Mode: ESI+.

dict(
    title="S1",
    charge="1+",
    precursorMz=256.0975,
    peakList=[(165.0702,9,"C13H9+ (loss of C2H5NO3)"),(180.0806,3),(182.0969,63,"C13H12N+ (loss of C2H2O3)"),(210.0919,35,"C14H12NO+ (loss of CH2O2)"),(228.1024,100,"C14H14NO2+ (loss of CO)"),(256.0970,3,"C15H14NO3+ precursor")]
)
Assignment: Ion C15H14NO3+, likely [M+H]+ of C15H13NO3; structure open. Eluted at 408 s.
Candidates for C15H13NO3 [M+H]+, with the chance of each: O=Cc1ccc2n1C(Cc1ccccc1)C(=O)OC2 0.31; something else 0.69

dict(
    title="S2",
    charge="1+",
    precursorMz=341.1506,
    peakList=[(182.0843,5),(207.0924,6,"C14H11N2+ (loss of C5H10O4)"),(221.0711,6,"C14H9N2O+ (loss of C5H12O3)"),(249.1396,8,"C17H17N2+ (loss of C2H4O4)"),(277.1342,12,"C18H17N2O+ (loss of CH2O2 + H2O)"),(295.1447,18,"C18H19N2O2+ (loss of CH2O2)"),(305.1291,18,"C19H17N2O2+ (loss of 2 H2O)"),(323.1399,100,"C19H19N2O3+ (loss of H2O)"),(341.1506,30,"C19H21N2O4+ precursor")]
)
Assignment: Ion C19H21N2O4+, likely [M+H]+ of C19H20N2O4; structure open. Eluted at 435 s.
Candidates for C19H20N2O4 [M+H]+, with the chance of each: Nonocarboline C, CC(C)(O)CCCC(=O)c1nc(C(=O)O)cc2c1[nH]c1ccccc12 0.07; Nonocarboline D, CC(O)CCCCC(=O)c1nc(C(=O)O)cc2c1[nH]c1ccccc12 0.07; something else 0.86

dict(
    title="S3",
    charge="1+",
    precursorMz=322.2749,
    peakList=[(60.0453,100,"C2H6NO+"),(81.0708,11,"C6H9+"),(91.0549,28,"C7H7+"),(95.0863,14,"C7H11+"),(117.0707,8,"C9H9+"),(131.0860,18,"C10H11+ (loss of C10H25NO2)"),(274.2540,10),(286.2545,12),(304.2642,94,"C20H34NO+ (loss of H2O)"),(322.2748,51,"C20H36NO2+ precursor")]
)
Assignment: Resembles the [M+H]+ spectrum of NAE 18:2 (m/z 324.2897); the precursor differs by -H2. So [M+H]+ of C20H35NO2. The link is tentative. Eluted at 538 s.

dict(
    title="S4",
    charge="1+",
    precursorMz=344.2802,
    peakList=[(69.0708,10,"C5H9+"),(70.0659,9,"C4H8N+"),(76.0402,100,"C2H6NO2+"),(81.0706,10,"C6H9+"),(83.0864,8,"C6H11+"),(95.0862,12,"C7H11+"),(97.1019,8,"C7H13+"),(121.1014,11,"C9H13+"),(233.2272,8,"C17H29+ (loss of C2H9NO4)"),(326.2700,32,"C19H36NO3+ (loss of H2O)")]
)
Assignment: The ion is C19H38NO4+. Eluted at 683 s.

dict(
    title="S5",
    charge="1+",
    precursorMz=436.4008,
    peakList=[(89.0603,41),(133.0860,17),(173.7942,6),(189.7738,7),(192.8287,9),(195.1231,100,"C8H19O5+"),(200.8832,6),(269.0843,6),(348.7216,7)]
)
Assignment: Ion C24H54NO5+, likely [M+NH4]+ of C24H50O5; structure open. Eluted at 714 s.
Candidates for C24H50O5 [M+NH4]+, with the chance of each: 2-[2-[2-(2-hexadecoxyethoxy)ethoxy]ethoxy]ethanol, CCCCCCCCCCCCCCCCOCCOCCOCCOCCO 0.51; something else 0.49

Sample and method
Source: Bacteroides thetaiotaomicron
Instrument: Q Exactive
Study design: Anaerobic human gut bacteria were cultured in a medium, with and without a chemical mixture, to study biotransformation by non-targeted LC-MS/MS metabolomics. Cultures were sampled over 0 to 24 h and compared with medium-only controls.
Treatment: no chemical mixture (control)
Extract: methanol-water 1:1
Strain: VPI-5482
Time: 6 h
Method: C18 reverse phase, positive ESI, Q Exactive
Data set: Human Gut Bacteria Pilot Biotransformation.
Tags: biotransformation, hamburger
